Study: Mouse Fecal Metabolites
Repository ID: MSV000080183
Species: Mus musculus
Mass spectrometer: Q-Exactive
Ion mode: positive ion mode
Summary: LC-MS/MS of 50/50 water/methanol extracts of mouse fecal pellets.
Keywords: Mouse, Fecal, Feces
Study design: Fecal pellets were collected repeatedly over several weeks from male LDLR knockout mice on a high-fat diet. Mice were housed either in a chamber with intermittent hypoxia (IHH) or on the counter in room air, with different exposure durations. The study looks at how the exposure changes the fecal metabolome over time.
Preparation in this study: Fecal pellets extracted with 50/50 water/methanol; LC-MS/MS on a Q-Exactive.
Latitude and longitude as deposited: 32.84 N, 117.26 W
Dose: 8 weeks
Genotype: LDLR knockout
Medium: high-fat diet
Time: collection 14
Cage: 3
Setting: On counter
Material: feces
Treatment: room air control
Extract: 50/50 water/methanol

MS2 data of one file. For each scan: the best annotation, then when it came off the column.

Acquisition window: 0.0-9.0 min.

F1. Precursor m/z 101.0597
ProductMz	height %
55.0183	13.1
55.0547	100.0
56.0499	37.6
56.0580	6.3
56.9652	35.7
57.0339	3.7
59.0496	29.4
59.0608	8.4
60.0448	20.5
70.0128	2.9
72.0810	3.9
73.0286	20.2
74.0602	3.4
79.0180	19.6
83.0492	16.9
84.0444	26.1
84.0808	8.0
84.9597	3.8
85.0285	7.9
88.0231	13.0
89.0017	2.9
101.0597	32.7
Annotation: C5H9O2+; most likely C5H8O2 as [M+H]+. No structure assigned. tR 0.5 min.
Fragment ions: m/z 55.0183 C3H3O+ (C2H6O lost); m/z 55.0547 C4H7+ (CH2O2 lost); m/z 59.0496 C3H7O+ (C2H2O lost); m/z 73.0286 C3H5O2+ (C2H4 lost); m/z 83.0492 C5H7O+ (H2O lost); m/z 85.0285 C4H5O2+ (CH4 lost); m/z 101.0597 precursor
Chance of each structure for C5H8O2 [M+H]+: 5-valerolactone, O=C1CCCCO1: 0.46; 4-pentenoic acid, C=CCCC(=O)O: 0.05; Gamma-Valerolactone, CC1CCC(=O)O1: 0.05; Glutaraldehyde, O=CCCCC=O: 0.03; none of these: 0.41

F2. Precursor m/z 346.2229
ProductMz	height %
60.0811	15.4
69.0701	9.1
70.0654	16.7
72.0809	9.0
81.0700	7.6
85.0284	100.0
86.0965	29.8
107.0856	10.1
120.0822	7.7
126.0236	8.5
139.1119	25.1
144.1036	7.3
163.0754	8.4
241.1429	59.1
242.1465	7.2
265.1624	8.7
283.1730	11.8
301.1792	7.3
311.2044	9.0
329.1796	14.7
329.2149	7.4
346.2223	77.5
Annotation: Fragments are those of a acylcarnitine. Mass fits CAR 10:1;O2, C17H31NO6, as [M+H]+. tR 2.6 min.
Fragment ions: m/z 60.0811 C3H10N+; m/z 69.0701 C5H9+; m/z 70.0654 C4H8N+; m/z 72.0809 C4H10N+; m/z 81.0700 C6H9+; m/z 85.0284 C4H5O2+; m/z 86.0965 C5H12N+; m/z 107.0856 C8H11+; m/z 139.1119 C9H15O+; m/z 163.0754 C10H11O2+; m/z 241.1429 C13H21O4+; m/z 346.2223 precursor

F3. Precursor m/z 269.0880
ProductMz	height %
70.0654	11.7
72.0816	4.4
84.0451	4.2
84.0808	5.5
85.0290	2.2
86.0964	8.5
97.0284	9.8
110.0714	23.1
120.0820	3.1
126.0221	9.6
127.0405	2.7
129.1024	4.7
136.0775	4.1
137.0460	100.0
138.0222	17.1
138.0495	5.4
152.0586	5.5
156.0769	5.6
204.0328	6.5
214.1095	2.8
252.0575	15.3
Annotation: C10H13N4O5+; most likely C10H12N4O5 as [M+H]+. No structure assigned. tR 0.8 min.
Fragment ions: m/z 70.0654 C4H8N+; m/z 72.0816 C4H10N+; m/z 84.0451 C4H6NO+; m/z 84.0808 C5H10N+; m/z 97.0284 C5H5O2+; m/z 110.0714 C5H8N3+; m/z 137.0460 C5H5N4O+; m/z 156.0769 C6H10N3O2+
Chance of each structure for C10H12N4O5 [M+H]+: Allopurinol riboside, OCC1OC(n2ncc3c(O)ncnc32)C(O)C1O: 0.30; Inosine, O=c1nc[nH]c2c1ncn2C1OC(CO)C(O)C1O: 0.20; none of these: 0.50

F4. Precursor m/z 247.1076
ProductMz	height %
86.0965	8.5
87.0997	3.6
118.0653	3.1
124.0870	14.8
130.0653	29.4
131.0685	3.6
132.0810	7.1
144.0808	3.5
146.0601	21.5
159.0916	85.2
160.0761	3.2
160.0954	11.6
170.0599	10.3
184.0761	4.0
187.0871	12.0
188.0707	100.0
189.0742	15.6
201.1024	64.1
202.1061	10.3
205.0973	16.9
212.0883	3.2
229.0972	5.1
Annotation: Putatively N-Acetyltryptophan (C13H14N2O3, [M+H]+): CC(O)=NC(Cc1c[nH]c2ccccc12)C(=O)O Stereochemistry is not determined. (Organic acids and derivatives / Carboxylic acids and derivatives). tR 2.6 min.
Fragment ions: m/z 118.0653 C8H8N+; m/z 130.0653 C9H8N+ indolylmethyl (quinolinium); m/z 132.0810 C9H10N+; m/z 144.0808 C10H10N+; m/z 146.0601 C9H8NO+; m/z 159.0916 C10H11N2+ tryptophan immonium; m/z 160.0761 C10H10NO+ (C3H5NO2 lost); m/z 170.0599 C11H8NO+ (C2H7NO2 lost); m/z 184.0761 C12H10NO+ (CH5NO2 lost); m/z 187.0871 C11H11N2O+ (C2H4O2 lost); m/z 188.0707 C11H10NO2+ (C2H5NO lost); m/z 201.1024 C12H13N2O+ (CH2O2 lost); m/z 205.0973 C11H13N2O2+ (C2H2O lost); m/z 229.0972 C13H13N2O2+ (H2O lost)

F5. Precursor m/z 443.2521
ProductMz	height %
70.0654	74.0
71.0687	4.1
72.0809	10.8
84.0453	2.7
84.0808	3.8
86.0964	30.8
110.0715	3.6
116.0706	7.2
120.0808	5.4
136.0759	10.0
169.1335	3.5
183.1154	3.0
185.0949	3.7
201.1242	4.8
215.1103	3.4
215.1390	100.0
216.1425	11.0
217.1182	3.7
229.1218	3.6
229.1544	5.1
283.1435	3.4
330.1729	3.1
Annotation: C20H35N4O7+; most likely C20H34N4O7 as [M+H]+. No structure assigned. tR 1.9 min.
Fragment ions: m/z 70.0654 C4H8N+; m/z 72.0809 C4H10N+; m/z 86.0964 C5H12N+; m/z 116.0706 C5H10NO2+; m/z 120.0808 C8H10N+; m/z 136.0759 C8H10NO+; m/z 201.1242 C9H17N2O3+; m/z 215.1390 C10H19N2O3+; m/z 229.1544 C11H21N2O3+

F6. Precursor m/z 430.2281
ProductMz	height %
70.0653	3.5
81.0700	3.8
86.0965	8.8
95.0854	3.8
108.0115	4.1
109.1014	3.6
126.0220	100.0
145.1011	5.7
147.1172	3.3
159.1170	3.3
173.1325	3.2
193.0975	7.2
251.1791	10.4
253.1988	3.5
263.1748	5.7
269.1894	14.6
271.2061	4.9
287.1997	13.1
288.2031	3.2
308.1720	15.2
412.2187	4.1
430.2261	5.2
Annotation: Precursor ion composition C21H36NO6S+; no structure assigned. tR 3.1 min.
Fragment ions: m/z 86.0965 C5H12N+; m/z 108.0115 C2H6NO2S+; m/z 126.0220 C2H8NO3S+; m/z 145.1011 C11H13+; m/z 251.1791 C19H23+; m/z 269.1894 C19H25O+; m/z 271.2061 C19H27O+; m/z 287.1997 C19H27O2+; m/z 430.2261 precursor

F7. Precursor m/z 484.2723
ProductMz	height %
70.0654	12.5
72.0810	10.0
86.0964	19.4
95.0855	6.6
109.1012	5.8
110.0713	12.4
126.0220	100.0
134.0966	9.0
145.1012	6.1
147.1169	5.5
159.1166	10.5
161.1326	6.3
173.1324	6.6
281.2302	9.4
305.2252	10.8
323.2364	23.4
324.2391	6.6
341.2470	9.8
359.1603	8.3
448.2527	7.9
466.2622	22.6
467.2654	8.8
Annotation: C25H42NO6S+; most likely C25H41NO6S as [M+H]+. No structure assigned. Likely class: Steroids and steroid derivatives. tR 2.9 min.
Fragment ions: m/z 70.0654 C4H8N+; m/z 72.0810 C4H10N+; m/z 86.0964 C5H12N+; m/z 95.0855 C7H11+; m/z 109.1012 C8H13+; m/z 126.0220 C2H8NO3S+; m/z 134.0966 C9H12N+; m/z 145.1012 C11H13+; m/z 147.1169 C11H15+; m/z 159.1166 C12H15+; m/z 161.1326 C12H17+; m/z 173.1324 C13H17+; m/z 281.2302 C18H33S+; m/z 305.2252 C23H29+; m/z 323.2364 C23H31O+; m/z 341.2470 C23H33O2+; m/z 448.2527 C25H38NO4S+ (2 H2O lost); m/z 466.2622 C25H40NO5S+ (H2O lost)

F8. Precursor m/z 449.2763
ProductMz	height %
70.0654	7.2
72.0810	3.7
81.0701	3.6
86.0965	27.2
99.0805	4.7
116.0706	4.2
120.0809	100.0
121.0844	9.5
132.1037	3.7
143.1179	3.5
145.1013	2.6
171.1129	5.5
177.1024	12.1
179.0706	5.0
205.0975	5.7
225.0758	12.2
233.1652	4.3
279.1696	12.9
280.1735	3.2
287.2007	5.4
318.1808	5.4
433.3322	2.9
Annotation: C23H37N4O5+; most likely C23H36N4O5 as [M+H]+. No structure assigned. Likely class: Polypeptides. tR 3.1 min.
Fragment ions: m/z 70.0654 C4H8N+; m/z 86.0965 C5H12N+; m/z 99.0805 C6H11O+; m/z 116.0706 C5H10NO2+; m/z 120.0809 C8H10N+; m/z 171.1129 C8H15N2O2+; m/z 177.1024 C10H13N2O+; m/z 179.0706 C10H11O3+; m/z 205.0975 C11H13N2O2+; m/z 233.1652 C14H21N2O+; m/z 279.1696 C15H23N2O3+; m/z 287.2007 C19H27O2+; m/z 318.1808 C17H24N3O3+
